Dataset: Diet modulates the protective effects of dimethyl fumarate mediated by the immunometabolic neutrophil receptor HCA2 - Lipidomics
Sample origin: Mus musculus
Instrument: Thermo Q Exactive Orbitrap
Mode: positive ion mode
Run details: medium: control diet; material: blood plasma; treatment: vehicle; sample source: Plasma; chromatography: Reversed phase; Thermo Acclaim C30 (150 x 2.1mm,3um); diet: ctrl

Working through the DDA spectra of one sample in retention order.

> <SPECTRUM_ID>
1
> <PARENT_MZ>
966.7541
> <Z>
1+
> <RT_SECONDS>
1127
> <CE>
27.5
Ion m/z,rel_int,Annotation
81.0701,999,C6H9+
621.4888,933,C41H65O4+
95.0858,919,C7H11+
67.0546,862,C5H7+
93.0702,829,C7H9+
91.0544,815,C7H7+
131.0859,738,C10H11+
79.0544,700,C6H7+
105.0703,596,C8H9+
121.1016,592,C9H13+
145.1019,589,C11H13+
119.0859,578,C9H11+
107.0857,545,C8H11+
109.1016,461,C8H13+
117.0703,440,C9H9+
69.0701,424,C5H9+
133.1015,424,C10H13+
83.0858,376,C6H11+
159.1178,359,C12H15+
135.1175,358,C10H15+
201.1651,319,C15H21+
129.0706,285,C10H9+
Interpretation: Composition C63H100NO6+; not identified further. Likely class: Glycerolipids. (p = 1.00)

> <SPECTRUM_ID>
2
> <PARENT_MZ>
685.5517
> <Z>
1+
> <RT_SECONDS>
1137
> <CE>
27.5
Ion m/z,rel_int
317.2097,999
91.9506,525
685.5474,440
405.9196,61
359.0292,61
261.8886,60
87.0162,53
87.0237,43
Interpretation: Unassigned.

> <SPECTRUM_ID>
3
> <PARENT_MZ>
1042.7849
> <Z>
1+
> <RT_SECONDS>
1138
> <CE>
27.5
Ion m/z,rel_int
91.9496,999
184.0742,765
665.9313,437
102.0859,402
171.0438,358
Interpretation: Unknown.

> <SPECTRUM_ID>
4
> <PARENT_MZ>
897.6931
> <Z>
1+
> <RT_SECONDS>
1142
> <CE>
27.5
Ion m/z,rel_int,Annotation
897.6969,999,C57H94NaO6+ precursor
643.4731,172,
595.4719,150,
573.4889,125,
617.4523,101,C39H62NaO4+
95.0859,79,C7H11+
619.4715,76,
81.0701,70,C6H9+
325.2148,60,
311.2581,53,
67.0546,52,C5H7+
593.4583,46,
93.0703,46,C7H9+
121.1021,45,C9H13+
91.9530,43,
109.1019,41,C8H13+
83.0861,37,C6H11+
621.4907,37,
571.4775,36,C37H63O4+
337.2740,31,
107.0860,29,C8H11+
123.1174,28,C9H15+
Interpretation: Ion C57H94NaO6+, likely [M+Na]+ of C57H94O6; structure open. Likely class: Glycerolipids. (p = 0.94)

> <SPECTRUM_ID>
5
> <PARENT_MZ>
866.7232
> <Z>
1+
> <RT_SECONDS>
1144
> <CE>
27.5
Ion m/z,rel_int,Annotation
95.0859,999,C7H11+
81.0700,892,C6H9+
547.4719,646,C35H63O4+
67.0545,571,C5H7+
93.0704,544,C7H9+
109.1017,528,C8H13+
121.1013,515,C9H13+
119.0863,459,C9H11+
91.9499,437,
133.1022,435,C10H13+
107.0864,419,C8H11+
69.0706,396,C5H9+
135.1177,390,C10H15+
83.0860,382,C6H11+
131.0866,360,C10H11+
79.0548,352,C6H7+
123.1175,341,C9H15+
339.2897,281,C21H39O3+
85.1018,279,C6H13+
337.2762,268,C21H37O3+
147.1180,257,C11H15+
97.1019,256,C7H13+
Interpretation: Composition C55H96NO6+; not identified further. Likely class: Glycerolipids. (p = 1.00)

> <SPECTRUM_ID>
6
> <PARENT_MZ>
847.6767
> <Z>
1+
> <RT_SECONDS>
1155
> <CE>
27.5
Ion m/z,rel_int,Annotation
847.6807,999,C53H92NaO6+ precursor
569.4544,184,
619.4735,168,C39H64NaO4+
567.4385,148,
547.4724,108,
597.4918,98,
95.0858,90,C7H11+
91.9520,84,
81.0703,84,C6H9+
545.4591,81,
109.1018,59,C8H13+
123.1176,58,C9H15+
121.1019,56,C9H13+
593.4579,48,
67.0545,47,C5H7+
135.1178,38,C10H15+
107.0861,37,C8H11+
571.4732,33,
93.0704,30,C7H9+
301.2148,29,C18H30NaO2+
184.0748,28,C9H12O4+•
69.0702,26,C5H9+
Interpretation: Ion C53H92NaO6+, likely [M+Na]+ of C53H92O6; structure open. (p = 0.96)

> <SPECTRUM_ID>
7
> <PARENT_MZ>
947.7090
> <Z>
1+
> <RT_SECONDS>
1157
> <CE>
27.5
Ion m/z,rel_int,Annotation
947.7133,999,C61H96NaO6+ precursor
645.4875,201,
619.4695,187,
95.0859,143,C7H11+
691.4659,139,
81.0702,113,C6H9+
91.0546,112,C7H7+
623.5062,108,
67.0546,99,C5H7+
93.0702,81,C7H9+
79.0545,74,C6H7+
91.9543,71,
91.9482,68,
105.0702,62,C8H9+
313.2755,59,C19H37O3+
119.0862,58,C9H11+
337.2764,57,C21H37O3+
109.1017,54,C8H13+
131.0852,54,C10H11+
597.4777,52,
133.1016,50,C10H13+
107.0862,48,C8H11+
Interpretation: Best ion formula, uncertain: C61H96NaO6+.

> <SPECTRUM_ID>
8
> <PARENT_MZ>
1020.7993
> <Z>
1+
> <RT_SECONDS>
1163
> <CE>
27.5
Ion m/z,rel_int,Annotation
81.0701,999,C6H9+
95.0858,794,C7H11+
91.0545,724,C7H7+
93.0702,591,C7H9+
119.0858,498,C9H11+
79.0545,496,C6H7+
131.0859,470,C10H11+
133.1015,417,C10H13+
105.0702,406,C8H9+
145.1016,381,C11H13+
117.0701,368,C9H9+
121.1016,364,C9H13+
109.1016,360,C8H13+
107.0859,351,C8H11+
675.5369,290,C45H71O4+
143.0859,265,C11H11+
159.1174,256,C12H15+
337.2748,247,C21H37O3+
147.1169,242,C11H15+
171.1172,223,C13H15+
135.1171,222,C10H15+
161.1328,213,C12H17+
Interpretation: Composition C67H106NO6+; not identified further. Likely class: Glycerolipids. (p = 0.93)

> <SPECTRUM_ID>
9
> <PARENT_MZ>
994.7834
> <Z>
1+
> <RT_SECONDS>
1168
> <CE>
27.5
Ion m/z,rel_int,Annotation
81.0701,999,C6H9+
95.0858,907,C7H11+
91.0545,797,C7H7+
93.0702,706,C7H9+
649.5216,678,C43H69O4+
105.0702,609,C8H9+
119.0859,539,C9H11+
121.1014,516,C9H13+
131.0860,506,C10H11+
79.0544,503,C6H7+
109.1014,423,C8H13+
107.0858,410,C8H11+
133.1015,391,C10H13+
117.0701,371,C9H9+
69.0702,350,C5H9+
647.5024,335,C43H67O4+
159.1171,325,C12H15+
145.1012,320,C11H13+
135.1170,312,C10H15+
143.0860,235,C11H11+
83.0858,222,C6H11+
123.1171,215,C9H15+
Interpretation: Best ion formula, uncertain: C65H104NO6+.

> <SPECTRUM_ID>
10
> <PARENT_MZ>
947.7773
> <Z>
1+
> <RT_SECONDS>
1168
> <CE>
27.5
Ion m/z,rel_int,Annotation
81.0701,999,C6H9+
95.0858,895,C7H11+
67.0545,697,C5H7+
93.0702,585,C7H9+
91.0545,482,C7H7+
121.1015,461,C9H13+
119.0858,460,C9H11+
79.0544,434,C6H7+
133.1014,423,C10H13+
109.1016,400,C8H13+
338.2771,386,
105.0701,370,C8H9+
107.0858,314,C8H11+
96.0890,310,
69.0702,282,C5H9+
82.0734,270,
203.1801,270,C15H23+
131.0859,267,C10H11+
134.1051,265,
123.1172,257,C9H15+
83.0858,246,C6H11+
337.2729,240,
Interpretation: Composition C60H103N2O6+; not identified further. Another ion of the same compound would help confirm this. (p = 0.94)

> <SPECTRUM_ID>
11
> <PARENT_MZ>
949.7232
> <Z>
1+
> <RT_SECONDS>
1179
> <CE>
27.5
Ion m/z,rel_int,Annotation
949.7276,999,C61H98NaO6+ precursor
645.4843,160,C41H66NaO4+
647.5037,144,
667.4680,107,C43H64NaO4+
339.2910,100,C21H39O3+
621.4863,87,
81.0705,72,C6H9+
95.0861,66,C7H11+
623.5082,59,C41H67O4+
67.0547,54,C5H7+
109.1021,51,C8H13+
671.5029,50,
91.0549,48,C7H7+
669.4916,48,
93.0706,48,C7H9+
121.1018,43,C9H13+
135.1173,42,C10H15+
91.9491,40,
83.0858,39,C6H11+
599.5049,37,
351.2307,33,
147.1181,33,C11H15+
Interpretation: Best ion formula, uncertain: C61H98NaO6+.

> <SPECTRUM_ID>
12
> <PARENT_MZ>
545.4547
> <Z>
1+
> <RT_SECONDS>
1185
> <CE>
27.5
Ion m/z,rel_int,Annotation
81.0702,999,C6H9+
109.1018,961,C8H13+
91.9485,666,
95.0858,637,C7H11+
121.1021,495,C9H13+
69.0704,491,C5H9+
91.9545,485,
67.0545,468,C5H7+
357.0619,363,
120.0029,352,
135.1180,312,C10H15+
525.1432,297,
263.8450,290,
66.0557,282,
55.0546,270,C4H7+
117.0591,270,
73.0913,269,
201.1734,263,
68.9142,247,
Interpretation: Composition C33H62NaO4+; not identified further. Another ion of the same compound would help confirm this. (p = 0.98)

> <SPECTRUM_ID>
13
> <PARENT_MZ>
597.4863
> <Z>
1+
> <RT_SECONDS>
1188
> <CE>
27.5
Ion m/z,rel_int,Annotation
95.0859,999,C7H11+
313.2750,926,C19H37O3+
71.0858,811,C5H11+
81.0702,786,C6H9+
67.0545,661,C5H7+
597.4880,628,C39H65O4+ precursor
57.0703,539,C4H9+
109.1017,536,C8H13+
85.1016,498,C6H13+
91.9542,495,
69.0703,407,C5H9+
79.0544,400,C6H7+
105.0704,396,C8H9+
133.1013,365,C10H13+
123.1167,344,C9H15+
145.1025,340,C11H13+
119.0866,319,C9H11+
91.0545,318,C7H7+
91.9482,312,
121.1014,297,C9H13+
97.1014,293,C7H13+
117.0701,290,C9H9+
Interpretation: Composition C39H65O4+; not identified further. (p = 0.93)

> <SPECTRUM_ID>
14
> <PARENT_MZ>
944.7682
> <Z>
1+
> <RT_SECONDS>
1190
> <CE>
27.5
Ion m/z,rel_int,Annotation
313.2741,999,C19H37O3+
95.0858,943,C7H11+
91.0546,900,C7H7+
81.0701,819,
119.0859,787,C9H11+
133.1016,773,C10H13+
203.1801,676,C15H23+
67.0546,649,
105.0702,634,C8H9+
93.0702,633,C7H9+
623.5049,557,C41H67O4+
131.0859,530,C10H11+
599.5043,494,C39H67O4+
109.1015,476,C8H13+
79.0544,471,
71.0858,450,
121.1017,442,C9H13+
117.0703,427,C9H9+
83.0859,385,
145.1015,374,C11H13+
107.0859,357,C8H11+
85.1014,346,
Interpretation: TG 58:10, C61H98O6, [M+NH4]+ (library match). Sum composition; the individual chains are not resolved. Belongs to triacylglycerol.

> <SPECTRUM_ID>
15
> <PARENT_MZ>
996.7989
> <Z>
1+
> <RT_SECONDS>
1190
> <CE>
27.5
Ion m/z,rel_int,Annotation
95.0859,999,C7H11+
81.0701,993,C6H9+
91.0545,791,C7H7+
93.0702,786,C7H9+
651.5366,616,C43H71O4+
79.0544,611,C6H7+
131.0862,610,C10H11+
121.1016,601,C9H13+
105.0702,587,C8H9+
119.0858,550,C9H11+
117.0704,517,C9H9+
109.1015,501,C8H13+
107.0861,481,C8H11+
145.1016,473,C11H13+
133.1015,471,C10H13+
83.0858,421,C6H11+
135.1173,388,C10H15+
69.0702,374,C5H9+
159.1174,352,C12H15+
201.1642,331,C15H21+
147.1173,300,C11H15+
97.1015,292,C7H13+
Interpretation: Best ion formula, uncertain: C65H106NO6+.

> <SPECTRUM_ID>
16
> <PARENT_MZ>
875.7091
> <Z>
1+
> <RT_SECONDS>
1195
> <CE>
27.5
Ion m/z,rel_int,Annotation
875.7127,999,C55H96NaO6+ precursor
595.4698,162,
597.4888,133,
573.4907,101,
621.4883,97,
81.0702,86,C6H9+
619.4712,68,C39H64NaO4+
67.0546,65,C5H7+
575.5043,63,
599.5062,55,
95.0860,48,C7H11+
593.4590,44,
121.1019,41,C9H13+
83.0860,41,C6H11+
123.1174,37,C9H15+
109.1017,36,C8H13+
91.9545,35,
93.0705,35,C7H9+
135.1175,26,C10H15+
97.1018,26,C7H13+
163.1494,23,C12H19+
71.0859,19,C5H11+
Interpretation: Best ion formula, uncertain: C55H96NaO6+.

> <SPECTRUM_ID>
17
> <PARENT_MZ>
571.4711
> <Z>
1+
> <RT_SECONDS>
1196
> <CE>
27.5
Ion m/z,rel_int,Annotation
81.0701,999,C6H9+
95.0858,956,C7H11+
135.1171,669,C10H15+
67.0546,644,C5H7+
121.1016,628,C9H13+
571.4721,567,C35H64NaO4+ precursor
93.0701,554,C7H9+
69.0702,518,C5H9+
83.0859,500,C6H11+
91.9536,490,
107.0858,476,C8H11+
97.1014,398,C7H13+
109.1016,361,C8H13+
79.0546,330,C6H7+
123.1169,328,C9H15+
149.1330,234,C11H17+
55.0548,200,C4H7+
91.0545,190,C7H7+
119.0858,181,C9H11+
137.1329,181,C10H17+
147.1174,170,C11H15+
105.0702,160,C8H9+
Interpretation: Composition C35H64NaO4+; not identified further. Another ion of the same compound would help confirm this. (p = 0.98)

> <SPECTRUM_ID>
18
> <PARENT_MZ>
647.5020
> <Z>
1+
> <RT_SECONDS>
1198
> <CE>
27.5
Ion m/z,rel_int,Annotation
81.0701,999,C6H9+
67.0546,937,C5H7+
95.0859,906,C7H11+
93.0702,686,C7H9+
91.0546,556,C7H7+
79.0544,504,C6H7+
119.0860,471,C9H11+
107.0860,424,C8H11+
109.1017,415,C8H13+
105.0702,371,C8H9+
131.0859,369,C10H11+
647.5056,367,C41H68NaO4+ precursor
133.1017,339,C10H13+
121.1016,314,C9H13+
69.0701,289,C5H9+
145.1018,265,C11H13+
117.0701,262,C9H9+
123.1173,230,C9H15+
135.1173,198,C10H15+
147.1171,192,C11H15+
83.0857,181,C6H11+
91.9522,175,
Interpretation: Composition C41H68NaO4+; not identified further. Another ion of the same compound would help confirm this. (p = 0.97)

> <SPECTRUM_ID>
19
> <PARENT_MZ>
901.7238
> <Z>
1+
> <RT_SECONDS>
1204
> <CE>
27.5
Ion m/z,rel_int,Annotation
901.7284,999,C57H98NaO6+ precursor
621.4865,181,
619.4757,139,
623.5037,118,
599.5069,110,
597.4900,89,
95.0857,71,C7H11+
601.5203,63,
91.9540,62,
81.0702,59,C6H9+
121.1016,50,C9H13+
109.1017,42,C8H13+
67.0546,42,C5H7+
575.5054,33,
83.0860,32,C6H11+
123.1177,32,C9H15+
107.0865,31,C8H11+
93.0705,31,C7H9+
91.9477,30,
97.1014,28,C7H13+
135.1174,26,C10H15+
69.0703,25,C5H9+
Interpretation: Ion C57H98NaO6+, likely [M+Na]+ of C57H98O6; structure open. Likely class: Glycerolipids. (p = 0.92)

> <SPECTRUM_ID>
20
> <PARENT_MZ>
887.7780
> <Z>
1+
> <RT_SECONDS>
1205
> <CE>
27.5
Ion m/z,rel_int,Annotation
81.0702,999,C6H9+
91.9509,945,
589.5082,766,C37H67NO4+•
590.5139,761,C37H68NO4+
95.0858,754,C7H11+
602.5173,420,C38H68NO4+
121.1015,385,C9H13+
588.5010,377,C37H66NO4+
135.1176,372,C10H15+
67.0545,360,C5H7+
109.1014,352,C8H13+
83.0858,324,C6H11+
601.5032,304,
97.1017,300,C7H13+
96.0895,297,
826.6841,231,
163.1500,231,
123.1176,219,C9H15+
69.0700,213,C5H9+
82.0737,212,
99.8980,202,
93.0309,177,
Interpretation: Composition C55H103N2O6+; not identified further. Another ion of the same compound would help confirm this. (p = 0.92)

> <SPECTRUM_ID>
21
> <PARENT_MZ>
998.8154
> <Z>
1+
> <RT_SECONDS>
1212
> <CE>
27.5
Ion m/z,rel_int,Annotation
95.0858,999,C7H11+
81.0701,962,C6H9+
91.0545,846,C7H7+
93.0702,778,C7H9+
105.0703,673,C8H9+
119.0858,664,C9H11+
121.1014,647,C9H13+
339.2905,605,C21H39O3+
131.0860,594,C10H11+
109.1016,549,C8H13+
133.1016,543,C10H13+
79.0545,540,C6H7+
107.0860,510,C8H11+
83.0858,484,C6H11+
135.1172,464,C10H15+
203.1801,450,C15H23+
117.0700,427,C9H9+
69.0702,401,C5H9+
653.5492,389,C43H73O4+
145.1019,388,C11H13+
147.1175,303,C11H15+
171.1170,285,C13H15+
Interpretation: Composition C65H108NO6+; not identified further. Likely class: Glycerolipids. (p = 0.99)

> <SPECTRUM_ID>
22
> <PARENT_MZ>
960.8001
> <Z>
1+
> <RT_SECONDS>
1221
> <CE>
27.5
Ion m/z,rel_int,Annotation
81.0701,999,C6H9+
95.0858,971,C7H11+
615.5392,707,C40H71O4+
67.0546,674,C5H7+
91.9525,659,
135.1174,551,C10H15+
121.1015,540,C9H13+
632.6309,517,C46H80+•
109.1014,508,C8H13+
69.0701,507,C5H9+
83.0857,464,C6H11+
93.0701,460,C7H9+
97.1016,456,C7H13+
131.0860,450,C10H11+
79.0545,442,C6H7+
91.0545,433,C7H7+
107.0858,387,C8H11+
119.0859,373,C9H11+
163.1485,361,C12H19+
133.1014,354,C10H13+
878.7292,343,C56H96NO6+ loss of C6H10
339.2903,333,C21H39O3+
Interpretation: Composition C62H106NO6+; not identified further. Likely class: Glycerolipids. (p = 0.99)

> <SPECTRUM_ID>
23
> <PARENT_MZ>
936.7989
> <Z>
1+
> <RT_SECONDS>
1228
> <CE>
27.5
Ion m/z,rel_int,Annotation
95.0858,999,C7H11+
81.0701,905,C6H9+
67.0545,676,C5H7+
615.5343,601,C40H71O4+
121.1014,578,C9H13+
135.1172,478,C10H15+
109.1016,468,C8H13+
69.0702,456,C5H9+
83.0857,452,C6H11+
93.0701,429,C7H9+
133.1018,367,C10H13+
97.1014,346,C7H13+
339.2907,340,C21H39O3+
91.0546,335,C7H7+
107.0859,330,C8H11+
203.1804,324,C15H23+
119.0862,320,C9H11+
105.0702,317,C8H9+
131.0860,291,C10H11+
123.1171,284,C9H15+
337.2751,264,C21H37O3+
79.0543,261,C6H7+
Interpretation: Best ion formula, uncertain: C60H106NO6+.

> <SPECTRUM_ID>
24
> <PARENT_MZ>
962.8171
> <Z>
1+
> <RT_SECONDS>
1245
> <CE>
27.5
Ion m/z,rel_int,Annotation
81.0701,999,C6H9+
617.5496,919,C40H73O4+
95.0859,759,C7H11+
121.1015,662,C9H13+
91.0546,552,C7H7+
91.9489,543,
67.0546,525,C5H7+
109.1017,489,C8H13+
83.0858,476,C6H11+
880.7437,433,C56H98NO6+ loss of C6H10
93.0704,385,C7H9+
91.9552,368,
135.1173,362,C10H15+
69.0702,360,C5H9+
133.1021,352,C10H13+
123.1173,329,C9H15+
79.0548,324,C6H7+
264.2699,298,C18H34N+
97.1018,293,C7H13+
131.0861,287,C10H11+
105.0704,259,C8H9+
107.0864,239,C8H11+
Interpretation: Composition C62H108NO6+; not identified further. Likely class: Glycerolipids. (p = 0.98)

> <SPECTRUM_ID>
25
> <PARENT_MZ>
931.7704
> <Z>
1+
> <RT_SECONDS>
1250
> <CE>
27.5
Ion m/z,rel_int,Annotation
931.7744,999,C59H104NaO6+ precursor
649.5190,140,
651.5361,129,
81.0701,79,C6H9+
621.4849,78,
627.5372,72,
629.5527,71,
95.0859,68,C7H11+
625.5226,60,
109.1015,54,C8H13+
623.5060,41,
97.1017,41,C7H13+
83.0859,40,C6H11+
74.0968,39,
69.0702,36,C5H9+
603.5410,36,C39H71O4+
91.9501,36,
599.5041,36,
67.0546,35,C5H7+
121.1020,30,C9H13+
601.5257,30,C39H69O4+
93.0704,27,C7H9+
Interpretation: Ion C59H104NaO6+, likely [M+Na]+ of C59H104O6; structure open. Likely class: Glycerolipids. (p = 0.90)
